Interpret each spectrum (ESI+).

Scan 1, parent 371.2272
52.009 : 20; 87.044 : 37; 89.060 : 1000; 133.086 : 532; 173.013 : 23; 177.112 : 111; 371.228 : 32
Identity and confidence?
Peaks explained: 177.112 C8H17O4+, 133.086 C6H13O3+, 89.060 C4H9O2+. Composition C16H35O9+; not identified further. Confidence 0.99. Elutes at 2.5 min.

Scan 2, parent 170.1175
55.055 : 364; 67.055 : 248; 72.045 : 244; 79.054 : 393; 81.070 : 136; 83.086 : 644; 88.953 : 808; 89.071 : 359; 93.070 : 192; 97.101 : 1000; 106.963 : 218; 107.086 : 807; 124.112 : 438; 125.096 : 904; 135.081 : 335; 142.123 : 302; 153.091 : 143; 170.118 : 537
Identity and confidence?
Main product ions: 125.096 C8H13O+, 107.086 C8H11+, 97.101 C7H13+. Composition C9H16NO2+; not identified further. Confidence 1.00. Elutes at 2.5 min.

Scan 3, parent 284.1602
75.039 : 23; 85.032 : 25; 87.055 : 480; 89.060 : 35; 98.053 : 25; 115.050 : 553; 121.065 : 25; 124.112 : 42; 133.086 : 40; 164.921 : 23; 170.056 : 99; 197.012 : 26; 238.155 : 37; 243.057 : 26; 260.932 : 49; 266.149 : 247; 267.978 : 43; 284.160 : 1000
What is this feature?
Main product ions: 266.149 C13H20N3O3+, 170.056 C6H8N3O3+, 133.086 C6H13O3+, 124.112 C8H14N+, 115.050 C4H7N2O2+, 87.055 C3H7N2O+. Tentative composition C13H22N3O4+. Confidence 0.85. Elutes at 2.7 min.

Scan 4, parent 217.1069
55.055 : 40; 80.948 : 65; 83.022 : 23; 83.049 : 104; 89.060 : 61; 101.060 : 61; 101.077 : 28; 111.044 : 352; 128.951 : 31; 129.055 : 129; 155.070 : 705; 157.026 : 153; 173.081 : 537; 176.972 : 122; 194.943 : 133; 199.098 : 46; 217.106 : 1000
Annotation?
Fragment formulas: 173.081 C8H13O4+, 155.070 C8H11O3+, 111.044 C6H7O2+. Ion C10H17O5+, likely [M+H]+ of C10H16O5; structure open. Confidence 0.79. Elutes at 2.8 min.
Possible structures (probability): Lactone G (AA-DEG), O=C1CCCCC(=O)OCCOCCO1 as [M+H]+: 0.30 | bis(2-hydroxyethyl) hexanedioate, O=C(CCCCC(=O)OCCO)OCCO as [M+H-H2O]+: 0.17 | none of these: 0.53

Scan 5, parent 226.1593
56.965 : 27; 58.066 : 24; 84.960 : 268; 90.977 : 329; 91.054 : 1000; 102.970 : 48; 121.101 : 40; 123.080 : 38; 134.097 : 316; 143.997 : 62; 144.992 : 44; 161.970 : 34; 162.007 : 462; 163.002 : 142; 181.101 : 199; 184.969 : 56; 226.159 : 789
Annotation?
Fragment formulas: 181.101 C14H13+, 134.097 C9H12N+, 91.054 C7H7+. Composition C16H20N+; not identified further. Confidence 1.00. Elutes at 3.0 min.

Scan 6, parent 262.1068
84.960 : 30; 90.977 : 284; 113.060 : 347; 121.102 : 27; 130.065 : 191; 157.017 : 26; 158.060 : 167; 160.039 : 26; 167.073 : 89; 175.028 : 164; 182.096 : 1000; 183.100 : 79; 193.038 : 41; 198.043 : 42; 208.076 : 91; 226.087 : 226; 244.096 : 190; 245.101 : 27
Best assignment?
Main product ions: 182.096 C13H12N+, 113.060 C6H9O2+. Ion C14H16NO4+, likely [M+H]+ of C14H15NO4; structure open. Confidence 0.82. Elutes at 3.2 min.

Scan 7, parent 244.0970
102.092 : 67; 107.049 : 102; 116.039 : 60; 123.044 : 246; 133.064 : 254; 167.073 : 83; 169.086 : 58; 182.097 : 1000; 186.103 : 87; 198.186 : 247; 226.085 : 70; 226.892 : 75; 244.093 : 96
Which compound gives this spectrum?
Composition C14H14NO3+; not identified further. Confidence 0.99. Elutes at 3.3 min.

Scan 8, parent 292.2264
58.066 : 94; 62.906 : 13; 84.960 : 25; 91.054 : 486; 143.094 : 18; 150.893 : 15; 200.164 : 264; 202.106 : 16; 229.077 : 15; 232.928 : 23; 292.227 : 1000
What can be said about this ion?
Peaks explained: 200.164 C11H22NO2+, 91.054 C7H7+. Ion C18H30NO2+, likely [M]+ of C18H30NO2; structure open. Confidence 0.91. Elutes at 3.5 min.
Possible structures for C18H30NO2 [M]+ (probability): C[N+](C)(CCCCCCCCC(=O)O)Cc1ccccc1 (in silico): 0.13 | none of these: 0.87

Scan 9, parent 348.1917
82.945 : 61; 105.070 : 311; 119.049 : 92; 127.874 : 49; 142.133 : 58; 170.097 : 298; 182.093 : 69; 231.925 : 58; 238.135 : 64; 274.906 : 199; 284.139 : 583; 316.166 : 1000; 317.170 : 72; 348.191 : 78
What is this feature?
Fragment formulas: 316.166 C17H22N3O3+, 284.139 C16H18N3O2+, 105.070 C8H9+. Ion C18H26N3O4+, likely [M+H]+ of C18H25N3O4; structure open. Confidence 0.91. Elutes at 3.5 min.

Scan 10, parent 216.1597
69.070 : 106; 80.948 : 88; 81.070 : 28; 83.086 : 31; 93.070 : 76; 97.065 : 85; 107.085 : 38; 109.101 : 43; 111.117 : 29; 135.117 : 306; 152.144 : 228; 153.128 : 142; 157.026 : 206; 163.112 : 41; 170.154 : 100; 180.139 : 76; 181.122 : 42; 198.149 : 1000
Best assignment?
Assigned ions: 198.149 C11H20NO2+, 135.117 C10H15+. Ion C11H22NO3+, likely [M+H]+ of C11H21NO3; structure open. Confidence 0.97. Elutes at 3.5 min.
Possible structures for C11H21NO3 [M+H]+ (probability): 11-amino-11-oxoundecanoic acid, NC(=O)CCCCCCCCCC(=O)O (in silico): 0.19 | 11-amino-2-oxoundecanoic acid, NCCCCCCCCCC(=O)C(=O)O: 0.03 | none of these: 0.78

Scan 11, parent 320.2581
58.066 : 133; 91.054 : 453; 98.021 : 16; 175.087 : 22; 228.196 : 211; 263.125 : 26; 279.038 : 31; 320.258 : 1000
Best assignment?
Peaks explained: 228.196 C13H26NO2+, 91.054 C7H7+. Ion C20H34NO2+, likely [M]+ of C20H34NO2; structure open. Confidence 0.94. Elutes at 4.1 min.
Possible structures for C20H34NO2 [M]+ (probability): C[N+](C)(CCCCCCCCCCC(=O)O)Cc1ccccc1 (in silico): 0.17 | none of these: 0.83

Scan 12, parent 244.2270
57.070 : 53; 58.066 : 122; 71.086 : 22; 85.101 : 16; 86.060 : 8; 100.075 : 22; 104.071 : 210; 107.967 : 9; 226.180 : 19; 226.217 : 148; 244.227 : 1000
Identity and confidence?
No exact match. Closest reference: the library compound, CCCCCCCCC(C)NC(CO)C(=O)O ([M+H]+ 246.2064), shifted by -1.9793 (+CH2 -O). That gives C14H29NO2 ([M+H]+). The scaffold is a hypothesis. Elutes at 4.4 min.

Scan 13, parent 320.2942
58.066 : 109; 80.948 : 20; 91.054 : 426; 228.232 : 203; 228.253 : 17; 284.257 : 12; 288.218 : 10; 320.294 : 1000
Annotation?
Ion C21H38NO+, likely [M]+ of C21H38NO; structure open. Confidence 0.94. Elutes at 4.4 min.
Possible structures for C21H38NO [M]+ (probability): benzyl-(12-hydroxydodecyl)-dimethylazanium, C[N+](C)(CCCCCCCCCCCCO)Cc1ccccc1: 0.48 | benzyl-(2-hydroxydodecyl)-dimethylazanium, CCCCCCCCCCC(O)C[N+](C)(C)Cc1ccccc1: 0.12 | benzyl-(11-hydroxydodecyl)-dimethylazanium, CC(O)CCCCCCCCCC[N+](C)(C)Cc1ccccc1: 0.10 | none of these: 0.30

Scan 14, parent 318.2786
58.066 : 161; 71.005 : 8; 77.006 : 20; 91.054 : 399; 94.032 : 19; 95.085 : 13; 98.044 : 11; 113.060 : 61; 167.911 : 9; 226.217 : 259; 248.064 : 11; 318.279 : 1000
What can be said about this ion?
Ion C21H36NO+, likely [M]+ of C21H36NO; structure open. Likely class: Benzene and substituted derivatives. Confidence 0.93. Elutes at 4.6 min.
Possible structures for C21H36NO [M]+ (probability): CC(=O)CCCCCCCCCC[N+](C)(C)Cc1ccccc1 (in silico): 0.23 | none of these: 0.77

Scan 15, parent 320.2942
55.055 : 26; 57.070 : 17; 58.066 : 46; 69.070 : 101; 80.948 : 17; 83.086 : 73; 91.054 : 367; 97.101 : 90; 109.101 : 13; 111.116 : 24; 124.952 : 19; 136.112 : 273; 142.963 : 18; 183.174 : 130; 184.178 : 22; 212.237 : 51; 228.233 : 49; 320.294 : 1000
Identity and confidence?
Assigned ions: 136.112 C9H14N+, 91.054 C7H7+. Composition C21H38NO+; not identified further. Confidence 1.00. Elutes at 5.1 min.

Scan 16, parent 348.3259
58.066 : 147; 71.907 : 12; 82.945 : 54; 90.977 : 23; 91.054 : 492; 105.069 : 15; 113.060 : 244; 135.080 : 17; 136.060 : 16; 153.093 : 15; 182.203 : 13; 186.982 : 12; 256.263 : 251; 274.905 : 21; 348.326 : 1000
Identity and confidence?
Fragment formulas: 256.263 C16H34NO+, 91.054 C7H7+, 58.066 C3H8N+. Ion C23H42NO+, likely [M]+ of C23H42NO; structure open. Likely class: Benzene and substituted derivatives. Confidence 0.95. Elutes at 5.1 min.
Possible structures for C23H42NO [M]+ (probability): C[N+](C)(CCCCCCCCCCCCCCO)Cc1ccccc1 (in silico): 0.20 | none of these: 0.80

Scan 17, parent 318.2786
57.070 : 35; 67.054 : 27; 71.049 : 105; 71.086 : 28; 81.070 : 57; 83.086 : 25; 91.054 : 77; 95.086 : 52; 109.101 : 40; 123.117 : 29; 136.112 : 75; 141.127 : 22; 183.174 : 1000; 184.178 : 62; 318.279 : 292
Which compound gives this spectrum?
Assigned ions: 183.174 C12H23O+, 71.049 C4H7O+. Composition C21H36NO+; not identified further. Likely class: Benzene and substituted derivatives. Confidence 0.99. Elutes at 5.3 min.

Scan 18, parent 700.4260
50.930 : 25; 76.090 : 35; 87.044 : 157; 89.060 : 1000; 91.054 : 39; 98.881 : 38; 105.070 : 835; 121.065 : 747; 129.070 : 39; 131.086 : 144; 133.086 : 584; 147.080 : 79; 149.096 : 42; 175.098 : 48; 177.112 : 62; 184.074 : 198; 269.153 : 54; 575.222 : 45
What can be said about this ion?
Fragments: 105.070 C8H9+, 89.060 C4H9O2+. Ion C36H62NO12+, likely [M+NH4]+ of C36H58O12; structure open. Confidence 0.94. Elutes at 5.7 min.

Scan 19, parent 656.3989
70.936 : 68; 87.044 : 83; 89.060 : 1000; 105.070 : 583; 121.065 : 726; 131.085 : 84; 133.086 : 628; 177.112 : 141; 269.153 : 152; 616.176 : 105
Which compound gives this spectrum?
Fragments: 121.065 C8H9O+, 89.060 C4H9O2+. Ion C34H58NO11+, likely [M+NH4]+ of C34H54O11; structure open. Confidence 0.95. Elutes at 5.7 min.
Possible structures for C34H54O11 [M+NH4]+ (probability): CC(c1ccccc1)c1ccc(OCCOCCOCCOCCOCCOCCOCCOCCOCCOCCO)cc1 (in silico): 0.08 | CC(c1ccccc1)c1ccccc1OCCOCCOCCOCCOCCOCCOCCOCCOCCOCCO (in silico): 0.03 | none of these: 0.89

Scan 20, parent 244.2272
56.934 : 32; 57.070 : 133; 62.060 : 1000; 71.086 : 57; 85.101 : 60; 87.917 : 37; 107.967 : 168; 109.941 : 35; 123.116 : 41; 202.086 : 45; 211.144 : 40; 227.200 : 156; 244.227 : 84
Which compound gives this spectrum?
Peaks explained: 227.200 C14H27O2+, 85.101 C6H13+, 62.060 C2H8NO+, 57.070 C4H9+. Level 3: NAE 12:0 | C14H29NO2 | [M+H]+. Elutes at 5.7 min.

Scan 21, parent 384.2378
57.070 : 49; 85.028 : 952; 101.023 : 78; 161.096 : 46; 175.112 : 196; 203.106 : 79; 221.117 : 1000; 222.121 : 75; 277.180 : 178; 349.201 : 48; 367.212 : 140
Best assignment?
Fragments: 277.180 C17H25O3+, 221.117 C13H17O3+, 175.112 C12H15O+, 85.028 C4H5O2+. Tentative composition C20H34NO6+. Confidence 0.72. Elutes at 5.8 min.

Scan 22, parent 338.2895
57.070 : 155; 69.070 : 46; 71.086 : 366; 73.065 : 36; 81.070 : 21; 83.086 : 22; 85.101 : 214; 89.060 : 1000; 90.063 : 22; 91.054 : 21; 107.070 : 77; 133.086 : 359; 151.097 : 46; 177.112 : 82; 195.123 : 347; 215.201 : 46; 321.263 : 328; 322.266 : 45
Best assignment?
Fragment formulas: 321.263 C17H37O5+, 195.123 C8H19O5+, 71.086 C5H11+. Ion C17H40NO5+, likely [M+NH4]+ of C17H36O5; structure open. Likely class: Organooxygen compounds. Confidence 1.00. Elutes at 5.9 min.
Possible structures for C17H36O5 [M+NH4]+ (probability): 2-[2-[2-(2-nonoxyethoxy)ethoxy]ethoxy]ethanol, CCCCCCCCCOCCOCCOCCOCCO: 0.29 | 2-[2-[2-[2-(7-methyloctoxy)ethoxy]ethoxy]ethoxy]ethanol, CC(C)CCCCCCOCCOCCOCCOCCO: 0.18 | 2-[2-[2-[2-(6-methyloctoxy)ethoxy]ethoxy]ethoxy]ethanol, CCC(C)CCCCCOCCOCCOCCOCCO: 0.09 | none of these: 0.44

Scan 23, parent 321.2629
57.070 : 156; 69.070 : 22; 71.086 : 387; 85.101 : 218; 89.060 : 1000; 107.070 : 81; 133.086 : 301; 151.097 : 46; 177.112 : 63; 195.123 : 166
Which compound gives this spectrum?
Peaks explained: 195.123 C8H19O5+, 151.097 C6H15O4+, 107.070 C4H11O3+, 85.101 C6H13+, 71.086 C5H11+, 57.070 C4H9+. Composition C17H37O5+; not identified further. Confidence 1.00. Elutes at 5.9 min.

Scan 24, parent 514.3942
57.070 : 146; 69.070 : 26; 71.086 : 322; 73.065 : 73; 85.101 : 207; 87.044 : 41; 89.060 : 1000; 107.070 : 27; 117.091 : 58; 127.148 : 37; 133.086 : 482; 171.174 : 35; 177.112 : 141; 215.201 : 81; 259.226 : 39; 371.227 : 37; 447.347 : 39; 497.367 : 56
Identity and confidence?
Main product ions: 133.086 C6H13O3+, 89.060 C4H9O2+, 85.101 C6H13+, 71.086 C5H11+. Ion C25H56NO9+, likely [M+NH4]+ of C25H52O9; structure open. Confidence 0.96. Elutes at 6.0 min.
Possible structures for C25H52O9 [M+NH4]+ (probability): CCCCCCCCCOCCOCCOCCOCCOCCOCCOCCOCCO: 0.46 | CC(C)CCCCCCOCCOCCOCCOCCOCCOCCOCCOCCO (in silico): 0.03 | none of these: 0.51

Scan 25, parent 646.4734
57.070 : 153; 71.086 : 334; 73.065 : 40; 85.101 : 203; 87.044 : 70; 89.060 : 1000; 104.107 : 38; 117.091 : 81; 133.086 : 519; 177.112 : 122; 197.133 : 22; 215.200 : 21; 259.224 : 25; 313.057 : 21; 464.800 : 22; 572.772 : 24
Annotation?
Peaks explained: 133.086 C6H13O3+, 89.060 C4H9O2+. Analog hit: Polidocanol | CCCCCCCCCCCCOCCOCCOCCOCCOCCOCCOCCOCCOCCO | [M+NH4]+ | delta +46.0055 | +CH2O2. Likely C31H64O12, observed as [M+NH4]+. The formula is firmer than the structure. Elutes at 6.0 min.

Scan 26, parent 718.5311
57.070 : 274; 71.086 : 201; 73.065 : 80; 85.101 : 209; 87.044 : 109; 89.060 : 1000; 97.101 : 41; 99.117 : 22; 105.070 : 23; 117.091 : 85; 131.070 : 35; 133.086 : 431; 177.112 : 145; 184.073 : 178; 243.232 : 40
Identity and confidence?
Assigned ions: 133.086 C6H13O3+, 89.060 C4H9O2+. Ion C35H76NO13+, likely [M+NH4]+ of C35H72O13; structure open. Confidence 0.99. Elutes at 6.7 min.
Possible structures for C35H72O13 [M+NH4]+ (probability): CCCCCCCCCCCOCCOCCOCCOCCOCCOCCOCCOCCOCCOCCOCCOCCO: 0.48 | none of these: 0.52

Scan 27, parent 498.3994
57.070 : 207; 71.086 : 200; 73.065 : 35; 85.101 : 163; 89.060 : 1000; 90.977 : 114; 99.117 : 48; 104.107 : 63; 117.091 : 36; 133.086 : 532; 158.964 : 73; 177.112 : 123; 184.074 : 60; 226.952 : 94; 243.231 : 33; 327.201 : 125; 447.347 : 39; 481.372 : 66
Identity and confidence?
Peaks explained: 133.086 C6H13O3+, 89.060 C4H9O2+. Ion C25H56NO8+, likely [M+NH4]+ of C25H52O8; structure open. Confidence 0.95. Elutes at 6.7 min.
Possible structures for C25H52O8 [M+NH4]+ (probability): CCCCCCCCCCCOCCOCCOCCOCCOCCOCCOCCO: 0.55 | none of these: 0.45

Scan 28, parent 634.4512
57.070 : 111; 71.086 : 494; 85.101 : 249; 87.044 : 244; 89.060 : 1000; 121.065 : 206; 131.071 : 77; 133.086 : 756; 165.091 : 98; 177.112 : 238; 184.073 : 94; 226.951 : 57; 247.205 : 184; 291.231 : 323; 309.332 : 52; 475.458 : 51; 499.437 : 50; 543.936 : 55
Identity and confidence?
Main product ions: 133.086 C6H13O3+, 89.060 C4H9O2+, 71.086 C5H11+. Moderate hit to Nonoxynol-9, CCCCCCCCCc1ccc(OCCOCCOCCOCCOCCOCCOCCOCCOCCO)cc1; C33H60O10 as [M+NH4]+. The formula is firmer than the structure. Elutes at 6.9 min.

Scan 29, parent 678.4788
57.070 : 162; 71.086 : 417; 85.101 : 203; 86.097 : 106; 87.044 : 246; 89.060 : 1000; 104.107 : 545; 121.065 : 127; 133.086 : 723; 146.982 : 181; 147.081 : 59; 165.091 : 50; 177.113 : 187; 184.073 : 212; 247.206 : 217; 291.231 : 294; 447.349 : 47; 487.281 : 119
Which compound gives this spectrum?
Fragments: 133.086 C6H13O3+, 89.060 C4H9O2+. Composition C35H68NO11+; not identified further. Likely class: Phenol ethers. Confidence 0.99. Elutes at 6.9 min.

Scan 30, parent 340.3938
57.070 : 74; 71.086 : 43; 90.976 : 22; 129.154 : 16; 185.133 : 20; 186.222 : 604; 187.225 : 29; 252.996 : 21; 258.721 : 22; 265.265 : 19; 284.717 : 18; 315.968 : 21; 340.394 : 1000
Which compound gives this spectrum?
Peaks explained: 186.222 C12H28N+, 71.086 C5H11+, 57.070 C4H9+. Composition C23H50N+; not identified further. Confidence 1.00. Elutes at 7.4 min.
Possible structures for C23H50N [M]+ (probability): decyl-dimethyl-undecylazanium, CCCCCCCCCCC[N+](C)(C)CCCCCCCCCC: 0.30 | decyl-dimethyl-undecan-2-ylazanium, CCCCCCCCCC[N+](C)(C)C(C)CCCCCCCCC: 0.03 | none of these: 0.67
